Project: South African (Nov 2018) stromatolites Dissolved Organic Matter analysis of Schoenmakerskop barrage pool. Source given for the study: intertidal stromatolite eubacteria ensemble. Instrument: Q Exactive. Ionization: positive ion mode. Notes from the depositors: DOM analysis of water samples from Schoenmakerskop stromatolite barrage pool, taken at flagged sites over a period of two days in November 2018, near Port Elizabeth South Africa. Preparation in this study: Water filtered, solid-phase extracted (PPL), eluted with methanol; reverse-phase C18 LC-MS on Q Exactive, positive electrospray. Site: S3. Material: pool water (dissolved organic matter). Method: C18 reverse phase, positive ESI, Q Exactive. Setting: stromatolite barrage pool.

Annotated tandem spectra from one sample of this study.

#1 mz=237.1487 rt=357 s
107.086 -> 176 [C8H11+], 131.086 -> 215 [C10H11+], 145.101 -> 229 [C11H13+ loss of C3H8O3], 149.096 -> 175 [C10H13O+ loss of C4H8O2], 173.133 -> 577 [C13H17+ loss of CH2O2 + H2O], 177.091 -> 190 [C11H13O2+ loss of C3H8O], 177.127 -> 896 [C12H17O+ loss of C2H4O2], 181.049 -> 176, 191.106 -> 257 [C12H15O2+ loss of C2H6O], 191.143 -> 429 [C13H19O+ loss of CH2O2], 219.102 -> 247, 219.138 -> 999 [C14H19O2+ loss of H2O], 222.052 -> 392, 237.148 -> 850 [C14H21O3+ precursor]
Result: C14H21O3+; most likely C14H20O3 as [M+H]+. No structure assigned. Confidence 0.91.

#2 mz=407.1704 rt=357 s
109.065 -> 382 [C7H9O+], 123.080 -> 390, 283.133 -> 384 [C18H19O3+], 297.149 -> 376 [C19H21O3+], 301.144 -> 335 [C18H21O4+], 315.159 -> 385 [C19H23O4+ loss of C2H4O4], 325.143 -> 487 [C20H21O4+ loss of CH6O4], 329.138 -> 354 [C19H21O5+ loss of C2H6O3], 343.154 -> 705 [C20H23O5+ loss of CH2O2 + H2O], 361.165 -> 546 [C20H25O6+ loss of CH2O2], 371.149 -> 526 [C21H23O6+ loss of 2 H2O], 371.186 -> 360, 389.160 -> 999 [C21H25O7+ loss of H2O], 389.198 -> 346
Result: C21H27O8+; most likely C21H26O8 as [M+H]+. No structure assigned. Confidence 0.83.

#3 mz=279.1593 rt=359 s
111.080 -> 45 [C7H11O+], 185.081 -> 108 [C9H13O4+ loss of C7H10], 219.138 -> 999 [C14H19O2+ loss of C2H4O2], 261.148 -> 95 [C16H21O3+ loss of H2O], 279.159 -> 272 [C16H23O4+ precursor]
Result: The ion is C16H23O4+. Confidence 0.99.

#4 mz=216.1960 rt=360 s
81.070 -> 22, 85.065 -> 39 [C5H9O+], 104.071 -> 194 [C4H10NO2+], 107.085 -> 40 [C8H11+], 121.101 -> 69, 134.105 -> 62, 139.112 -> 44 [C9H15O+ loss of C3H11NO], 142.159 -> 703 [C9H20N+ loss of C3H6O2], 152.115 -> 38, 163.112 -> 22, 167.107 -> 40, 181.122 -> 36, 198.091 -> 27, 216.196 -> 999 [C12H26NO2+ precursor]
Result: C12H26NO2+; most likely C12H25NO2 as [M+H]+. No structure assigned. Confidence 0.98.

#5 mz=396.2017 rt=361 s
271.133 -> 214 [C17H19O3+], 273.149 -> 430 [C17H21O3+], 297.149 -> 268 [C19H21O3+ loss of CH9NO4], 301.143 -> 256 [C18H21O4+ loss of C2H9NO3], 315.159 -> 539 [C19H23O4+ loss of CH7NO3], 319.155 -> 227 [C18H23O5+ loss of C2H7NO2], 333.133 -> 254 [C18H21O6+ loss of C2H9NO], 333.170 -> 448 [C19H25O5+ loss of CH5NO2], 343.154 -> 477 [C20H23O5+ loss of 2 H2O + NH3], 361.127 -> 348, 361.165 -> 999 [C20H25O6+ loss of H2O + NH3], 361.202 -> 214, 379.137 -> 270, 379.176 -> 691 [C20H27O7+ loss of NH3]
Result: C20H30NO7+; most likely C20H26O7 as [M+NH4]+. No structure assigned. Confidence 0.96.

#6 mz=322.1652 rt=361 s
95.086 -> 46 [C7H11+], 123.117 -> 59 [C9H15+], 154.050 -> 369 [C7H8NO3+], 168.065 -> 240 [C8H10NO3+], 182.081 -> 138 [C9H12NO3+], 187.112 -> 37, 206.045 -> 57 [C10H8NO4+], 216.102 -> 65 [C13H14NO2+], 230.118 -> 159 [C14H16NO2+ loss of C3H8O3], 244.133 -> 52 [C15H18NO2+ loss of C2H6O3], 245.141 -> 105 [C15H19NO2+•], 276.159 -> 982 [C16H22NO3+ loss of CH2O2], 304.155 -> 421 [C17H22NO4+ loss of H2O], 322.165 -> 999 [C17H24NO5+ precursor]
Result: C17H24NO5+; most likely C17H23NO5 as [M+H]+. No structure assigned. Confidence 0.98.

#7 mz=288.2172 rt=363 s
84.044 -> 64 [C4H6NO+], 102.055 -> 149 [C4H8NO2+], 116.070 -> 675 [C5H10NO2+], 130.086 -> 345 [C6H12NO2+], 176.092 -> 88 [C7H14NO4+], 214.180 -> 674 [C12H24NO2+ loss of C3H6O2], 228.196 -> 476 [C13H26NO2+ loss of C2H4O2], 288.217 -> 999 [C15H30NO4+ precursor]
Result: The ion is C15H30NO4+. Confidence 1.00.

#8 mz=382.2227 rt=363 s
95.086 -> 345 [C7H11+], 125.060 -> 999 [C7H9O2+], 127.039 -> 358 [C6H7O3+], 151.075 -> 410 [C9H11O2+], 163.112 -> 601 [C11H15O+], 173.096 -> 330 [C12H13O+], 180.138 -> 637 [C11H18NO+], 301.143 -> 453 [C18H21O4+ loss of C2H11NO2], 319.154 -> 539 [C18H23O5+ loss of C2H9NO], 329.138 -> 399, 347.149 -> 919, 347.186 -> 405 [C20H27O5+ loss of H2O + NH3], 364.214 -> 855, 365.159 -> 959
Result: The ion is C20H32NO6+. Confidence 0.96.

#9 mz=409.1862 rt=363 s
95.086 -> 108 [C7H11+], 109.065 -> 78 [C7H9O+], 123.080 -> 445, 135.080 -> 60 [C9H11O+], 151.075 -> 999 [C9H11O2+], 183.066 -> 114 [C9H11O4+], 235.132 -> 98 [C14H19O3+], 327.159 -> 73 [C20H23O4+ loss of CH6O4], 345.171 -> 83 [C20H25O5+ loss of CH2O2 + H2O], 363.183 -> 69, 373.166 -> 76, 374.165 -> 60, 391.177 -> 143, 392.177 -> 73
Result: C21H29O8+; most likely C21H28O8 as [M+H]+. No structure assigned. Confidence 0.96.

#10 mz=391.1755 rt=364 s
109.065 -> 146 [C7H9O+], 119.086 -> 140 [C9H11+], 123.080 -> 235, 149.023 -> 999 [C8H5O3+], 151.075 -> 260 [C9H11O2+], 281.153 -> 144 [C19H21O2+], 285.149 -> 178 [C18H21O3+], 299.165 -> 135 [C19H23O3+ loss of C2H4O4], 309.149 -> 170 [C20H21O3+ loss of CH6O4], 327.160 -> 234 [C20H23O4+ loss of CH2O2 + H2O], 345.171 -> 207, 355.155 -> 207 [C21H23O5+ loss of 2 H2O], 373.165 -> 378 [C21H25O6+ loss of H2O], 391.175 -> 724 [C21H27O7+ precursor]
Result: The ion is C21H27O7+. Class: Prenol lipids. Confidence 0.99.

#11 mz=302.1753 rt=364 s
107.049 -> 79 [C7H7O+], 135.080 -> 999 [C9H11O+], 256.095 -> 31, 267.138 -> 119 [C18H19O2+ loss of H2O + NH3], 270.132 -> 35, 302.175 -> 681 [C18H24NO3+ precursor]
Result: The ion is C18H24NO3+. Class: Benzene and substituted derivatives. Confidence 1.00.

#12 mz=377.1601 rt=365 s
119.086 -> 212 [C9H11+], 267.138 -> 238 [C18H19O2+], 271.133 -> 300 [C17H19O3+], 285.149 -> 278 [C18H21O3+ loss of C2H4O4], 299.129 -> 237 [C18H19O4+ loss of C2H6O3], 313.144 -> 503 [C19H21O4+ loss of CH2O2 + H2O], 313.180 -> 222, 317.139 -> 250 [C18H21O5+ loss of C2H4O2], 331.155 -> 405 [C19H23O5+ loss of CH2O2], 341.139 -> 375 [C20H21O5+ loss of 2 H2O], 341.175 -> 267, 359.149 -> 743 [C20H23O6+ loss of H2O], 359.188 -> 367, 377.159 -> 999 [C20H25O7+ precursor]
Result: The ion is C20H25O7+. Confidence 1.00.

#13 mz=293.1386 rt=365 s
99.044 -> 212 [C5H7O2+], 101.060 -> 999 [C5H9O2+], 109.065 -> 191 [C7H9O+], 135.080 -> 272 [C9H11O+], 175.112 -> 224 [C12H15O+], 187.112 -> 394 [C13H15O+], 201.127 -> 219 [C14H17O+ loss of C2H4O4], 215.107 -> 245 [C14H15O2+ loss of C2H6O3], 229.123 -> 439 [C15H17O2+ loss of CH2O2 + H2O], 233.117 -> 225 [C14H17O3+ loss of C2H4O2], 235.133 -> 354 [C14H19O3+ loss of C2H2O2], 257.118 -> 367 [C16H17O3+ loss of 2 H2O], 275.129 -> 393 [C16H19O4+ loss of H2O], 293.135 -> 410 [C16H21O5+ precursor]
Result: The ion is C16H21O5+. Confidence 0.99.

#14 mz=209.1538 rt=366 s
93.070 -> 186 [C7H9+], 99.044 -> 165 [C5H7O2+], 107.085 -> 241 [C8H11+], 109.065 -> 176 [C7H9O+], 109.101 -> 226 [C8H13+], 121.101 -> 255, 145.101 -> 184 [C11H13+ loss of C2H8O2], 149.096 -> 374 [C10H13O+ loss of C3H8O], 151.112 -> 188 [C10H15O+ loss of C3H6O], 153.091 -> 390 [C9H13O2+ loss of C4H8], 163.112 -> 315 [C11H15O+ loss of C2H6O], 191.106 -> 253, 191.143 -> 428 [C13H19O+ loss of H2O], 209.153 -> 999 [C13H21O2+ precursor]
Result: The ion is C13H21O2+. Confidence 1.00.

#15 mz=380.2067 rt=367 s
97.065 -> 251 [C6H9O+], 271.133 -> 256 [C17H19O3+], 281.154 -> 361 [C19H21O2+ loss of CH9NO4], 285.149 -> 414 [C18H21O3+ loss of C2H9NO3], 299.128 -> 309 [C18H19O4+ loss of C2H11NO2], 299.164 -> 674 [C19H23O3+ loss of CH7NO3], 317.138 -> 480 [C18H21O5+ loss of C2H9NO], 317.175 -> 388 [C19H25O4+ loss of CH5NO2], 327.159 -> 698 [C20H23O4+ loss of 2 H2O + NH3], 345.133 -> 675, 345.170 -> 999 [C20H25O5+ loss of H2O + NH3], 363.143 -> 757, 363.181 -> 768 [C20H27O6+ loss of NH3], 380.212 -> 453
Result: C20H30NO6+; most likely C20H26O6 as [M+NH4]+. No structure assigned. Confidence 0.97.

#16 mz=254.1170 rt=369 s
102.103 -> 283 [C4H12N3+], 153.021 -> 97 [C7H6ClN2+], 170.048 -> 999 [C7H9ClN3+ from *N=C(N)Nc1ccc(Cl)cc1], 254.117 -> 569 [C11H17ClN5+ precursor]
Result: Putatively Proguanil (C11H16ClN5, [M+H]+): CC(C)N=C(N)N=C(N)Nc1ccc(Cl)cc1

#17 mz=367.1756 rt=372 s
99.044 -> 402 [C5H7O2+], 117.091 -> 649 [C6H13O2+], 133.101 -> 236, 135.080 -> 464 [C9H11O+], 137.096 -> 251 [C9H13O+], 183.065 -> 238 [C9H11O4+], 205.122 -> 262 [C13H17O2+], 233.117 -> 374 [C14H17O3+], 243.138 -> 233 [C16H19O2+], 303.159 -> 233 [C18H23O4+ loss of CH2O2 + H2O], 321.170 -> 232 [C18H25O5+ loss of CH2O2], 331.191 -> 246, 349.164 -> 999 [C19H25O6+ loss of H2O], 367.171 -> 379 [C19H27O7+ precursor]
Result: The ion is C19H27O7+. Confidence 1.00.

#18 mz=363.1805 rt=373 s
87.044 -> 999 [C4H7O2+], 105.055 -> 238 [C4H9O3+], 155.070 -> 530 [C8H11O3+], 156.102 -> 46, 173.081 -> 279 [C8H13O4+], 191.091 -> 167 [C8H15O5+], 257.153 -> 31, 259.116 -> 41, 299.165 -> 45 [C19H23O3+ loss of CH2O2 + H2O], 317.176 -> 37, 327.160 -> 43 [C20H23O4+ loss of 2 H2O], 345.133 -> 33, 345.172 -> 73, 363.180 -> 133 [C20H27O6+ precursor]
Result: C20H27O6+; most likely C20H26O6 as [M+H]+. No structure assigned. Confidence 0.72.

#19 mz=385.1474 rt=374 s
107.085 -> 32 [C8H11+], 117.091 -> 242 [C6H13O2+], 118.094 -> 114, 147.117 -> 56 [C11H15+], 175.133 -> 67 [C9H19O3+], 176.136 -> 65, 189.127 -> 35 [C13H17O+], 195.063 -> 237 [C8H12NaO4+], 213.073 -> 314 [C8H14NaO5+], 281.100 -> 304 [C12H18NaO6+], 299.110 -> 273 [C12H20NaO7+ loss of C4H6O2], 367.158 -> 33, 368.272 -> 79, 385.146 -> 999 [C16H26NaO9+ precursor]
Result: C16H26NaO9+; most likely C16H26O9 as [M+Na]+. No structure assigned. Confidence 0.98.
Ranked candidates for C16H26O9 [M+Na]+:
  CC(O)CC(=O)OC(C)CC(=O)OC(C)CC(=O)OC(C)CC(=O)O 0.46
  CCC(O)C(=O)OC(CC)C(=O)OC(CC)C(=O)OC(CC)C(=O)O 0.04
  none of these 0.50

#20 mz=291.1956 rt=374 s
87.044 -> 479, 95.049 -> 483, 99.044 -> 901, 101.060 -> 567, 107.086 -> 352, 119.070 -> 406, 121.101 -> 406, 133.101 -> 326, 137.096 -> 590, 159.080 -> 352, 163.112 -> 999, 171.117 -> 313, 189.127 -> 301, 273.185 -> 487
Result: Not annotated.

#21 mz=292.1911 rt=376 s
107.049 -> 999 [C7H7O+], 109.101 -> 36, 138.055 -> 270 [C7H8NO2+], 152.071 -> 129 [C8H10NO2+], 158.060 -> 78 [C10H8NO+], 166.086 -> 66 [C9H12NO2+], 186.055 -> 900, 218.117 -> 40, 274.085 -> 115, 274.180 -> 462 [C17H24NO2+ loss of H2O], 292.191 -> 483 [C17H26NO3+ precursor]
Result: C17H26NO3+; most likely C17H25NO3 as [M+H]+. No structure assigned. Confidence 0.91.

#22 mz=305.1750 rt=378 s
83.049 -> 61 [C5H7O+], 107.086 -> 55 [C8H11+], 135.080 -> 321 [C9H11O+], 163.075 -> 999 [C10H11O2+], 173.060 -> 207 [C11H9O2+], 173.133 -> 69 [C13H17+], 177.127 -> 276 [C12H17O+], 201.127 -> 122 [C14H17O+], 219.138 -> 136 [C14H19O2+ loss of C4H6O2], 231.102 -> 420 [C14H15O3+ loss of C4H10O], 249.112 -> 118 [C14H17O4+ loss of C4H8], 287.130 -> 58, 287.165 -> 115 [C18H23O3+ loss of H2O], 305.175 -> 578 [C18H25O4+ precursor]
Result: The ion is C18H25O4+. Confidence 0.99.

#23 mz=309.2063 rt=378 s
85.065 -> 74 [C5H9O+], 107.086 -> 73 [C8H11+], 121.101 -> 68, 123.080 -> 73, 135.080 -> 69 [C9H11O+], 151.076 -> 74 [C9H11O2+], 161.096 -> 73 [C11H13O+], 203.107 -> 67, 245.117 -> 68, 273.149 -> 78, 291.123 -> 71, 291.159 -> 106, 291.195 -> 367 [C18H27O3+ loss of H2O], 309.206 -> 999 [C18H29O4+ precursor]
Result: The ion is C18H29O4+. Confidence 0.98.

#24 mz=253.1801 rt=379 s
85.065 -> 167 [C5H9O+], 93.070 -> 133 [C7H9+], 99.044 -> 152 [C5H7O2+], 99.080 -> 107 [C6H11O+], 107.086 -> 114 [C8H11+], 111.080 -> 999 [C7H11O+], 125.096 -> 590 [C8H13O+], 133.101 -> 84, 147.117 -> 89 [C11H15+], 177.127 -> 145 [C12H17O+ loss of C3H8O2], 195.138 -> 148 [C12H19O2+ loss of C3H6O], 235.133 -> 88, 235.170 -> 157 [C15H23O2+ loss of H2O], 253.180 -> 109 [C15H25O3+ precursor]
Result: The ion is C15H25O3+. Confidence 1.00.

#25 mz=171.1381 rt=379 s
83.086 -> 162 [C6H11+ loss of C4H8O2], 93.070 -> 279 [C7H9+ loss of C3H10O2], 95.086 -> 781 [C7H11+ loss of C3H8O2], 97.065 -> 197 [C6H9O+ loss of C4H10O], 107.086 -> 398 [C8H11+ loss of C2H8O2], 109.101 -> 936 [C8H13+ loss of C2H6O2], 111.044 -> 143, 111.080 -> 140 [C7H11O+ loss of C3H8O], 115.054 -> 220, 125.096 -> 118 [C8H13O+ loss of C2H6O], 135.117 -> 842 [C10H15+ loss of 2 H2O], 139.075 -> 179, 143.049 -> 380, 153.127 -> 999 [C10H17O+ loss of H2O]
Result: C10H19O2+; most likely C10H18O2 as [M+H]+. No structure assigned. Confidence 0.95.
Ranked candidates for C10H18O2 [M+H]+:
  3-propan-2-ylheptane-2,6-dione, CC(=O)CCC(C(C)=O)C(C)C 0.21
  delta-Decalactone, CCCCCC1CCCC(=O)O1 0.08
  decane-2,9-dione, CC(=O)CCCCCCC(C)=O 0.04
  none of these 0.67

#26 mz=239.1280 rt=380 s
85.029 -> 821 [C4H5O2+], 95.086 -> 399 [C7H11+], 97.065 -> 352 [C6H9O+], 107.086 -> 398 [C8H11+], 125.096 -> 999 [C8H13O+], 137.096 -> 832 [C9H13O+], 139.075 -> 318 [C8H11O2+], 161.096 -> 367 [C11H13O+ loss of C2H6O3], 163.075 -> 321 [C10H11O2+ loss of C3H8O2], 179.107 -> 610 [C11H15O2+ loss of C2H4O2], 197.117 -> 298 [C11H17O3+ loss of C2H2O], 203.107 -> 278 [C13H15O2+ loss of 2 H2O], 221.117 -> 641 [C13H17O3+ loss of H2O], 239.127 -> 555 [C13H19O4+ precursor]
Result: C13H19O4+; most likely C13H18O4 as [M+H]+. No structure assigned. Confidence 0.96.

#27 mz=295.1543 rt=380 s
99.044 -> 100 [C5H7O2+], 111.080 -> 48 [C7H11O+], 127.039 -> 999 [C6H7O3+], 137.023 -> 48 [C7H5O3+], 158.092 -> 75, 159.096 -> 44, 217.122 -> 45 [C14H17O2+ loss of C2H6O3], 221.117 -> 116 [C13H17O3+ loss of C3H6O2], 227.159 -> 52, 231.138 -> 48 [C15H19O2+ loss of CH2O2 + H2O], 249.149 -> 47 [C15H21O3+ loss of CH2O2], 263.127 -> 111 [C15H19O4+ loss of CH4O], 277.144 -> 66 [C16H21O4+ loss of H2O], 295.152 -> 112 [C16H23O5+ precursor]
Result: C16H23O5+; most likely C16H22O5 as [M+H]+. No structure assigned. Confidence 0.93.

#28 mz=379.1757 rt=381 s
107.085 -> 282 [C8H11+], 109.065 -> 318 [C7H9O+], 119.086 -> 268 [C9H11+], 123.080 -> 287, 135.080 -> 282 [C9H11O+], 161.096 -> 270 [C11H13O+], 255.138 -> 321 [C17H19O2+], 297.149 -> 316 [C19H21O3+ loss of CH6O4], 301.143 -> 280 [C18H21O4+ loss of C2H6O3], 315.159 -> 592 [C19H23O4+ loss of CH2O2 + H2O], 333.170 -> 416 [C19H25O5+ loss of CH2O2], 343.154 -> 409 [C20H23O5+ loss of 2 H2O], 361.164 -> 921 [C20H25O6+ loss of H2O], 379.173 -> 999 [C20H27O7+ precursor]
Result: The ion is C20H27O7+. Confidence 1.00.

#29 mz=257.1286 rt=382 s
184.112 -> 81 [C13H14N+ loss of C2H3NO2], 197.083 -> 58, 200.094 -> 104 [C12H12N2O+•], 201.139 -> 103 [C13H17N2+ loss of C2O2], 212.107 -> 191 [C14H14NO+ loss of CH3NO], 213.066 -> 59 [C12H9N2O2+ loss of C3H8], 214.107 -> 61, 228.089 -> 350 [C13H12N2O2+•], 229.098 -> 338, 229.133 -> 660 [C14H17N2O+ loss of CO], 240.102 -> 62 [C15H14NO2+ loss of NH3], 241.097 -> 85 [C14H13N2O2+ loss of CH4], 242.105 -> 486 [C14H14N2O2+•], 257.129 -> 999 [C15H17N2O2+ precursor]
Result: The ion is C15H17N2O2+. Confidence 1.00.

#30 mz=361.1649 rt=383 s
95.085 -> 184 [C7H11+], 107.086 -> 200 [C8H11+], 121.101 -> 170, 255.137 -> 228 [C17H19O2+], 269.154 -> 239 [C18H21O2+ loss of C2H4O4], 283.133 -> 205 [C18H19O3+ loss of C2H6O3], 297.149 -> 327 [C19H21O3+ loss of CH2O2 + H2O], 301.145 -> 183, 315.159 -> 387 [C19H23O4+ loss of CH2O2], 325.144 -> 232 [C20H21O4+ loss of 2 H2O], 343.117 -> 186, 343.155 -> 667 [C20H23O5+ loss of H2O], 343.193 -> 177, 361.164 -> 999 [C20H25O6+ precursor]
Result: The ion is C20H25O6+. Confidence 1.00.

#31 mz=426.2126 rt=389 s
109.065 -> 210 [C7H9O+], 123.080 -> 222, 285.148 -> 219 [C18H21O3+], 327.159 -> 284 [C20H23O4+ loss of CH9NO4], 331.154 -> 242 [C19H23O5+ loss of C2H9NO3], 345.170 -> 556 [C20H25O5+ loss of CH7NO3], 363.143 -> 228 [C19H23O7+ loss of C2H9NO], 363.181 -> 440 [C20H27O6+ loss of CH5NO2], 373.164 -> 591 [C21H25O6+ loss of 2 H2O + NH3], 373.203 -> 203, 377.161 -> 209, 391.136 -> 249, 391.175 -> 999 [C21H27O7+ loss of H2O + NH3], 409.191 -> 378
Result: C21H32NO8+; most likely C21H28O8 as [M+NH4]+. No structure assigned. Confidence 0.95.

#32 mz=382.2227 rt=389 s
95.086 -> 337 [C7H11+], 97.065 -> 229 [C6H9O+], 115.075 -> 999 [C6H11O2+], 123.080 -> 299, 151.075 -> 354 [C9H11O2+], 163.112 -> 187 [C11H15O+], 185.081 -> 159 [C9H13O4+], 301.144 -> 202 [C18H21O4+ loss of C2H11NO2], 301.180 -> 176 [C19H25O3+ loss of CH7NO3], 319.154 -> 260 [C18H23O5+ loss of C2H9NO], 329.175 -> 289 [C20H25O4+ loss of 2 H2O + NH3], 347.149 -> 390, 347.186 -> 370, 365.160 -> 347
Result: C20H32NO6+; most likely C20H28O6 as [M+NH4]+. No structure assigned. Confidence 0.97.

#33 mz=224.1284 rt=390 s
105.034 -> 45 [C7H5O+], 119.086 -> 37, 121.101 -> 33, 136.112 -> 190 [C9H14N+ loss of C3H4O3], 138.091 -> 146 [C8H12NO+ loss of C4H6O2], 164.107 -> 999 [C10H14NO+ loss of C2H4O2], 178.122 -> 71 [C11H16NO+ loss of CH2O2], 192.102 -> 74 [C11H14NO2+ loss of CH4O], 224.127 -> 229 [C12H18NO3+ precursor]
Result: The ion is C12H18NO3+. Confidence 1.00.
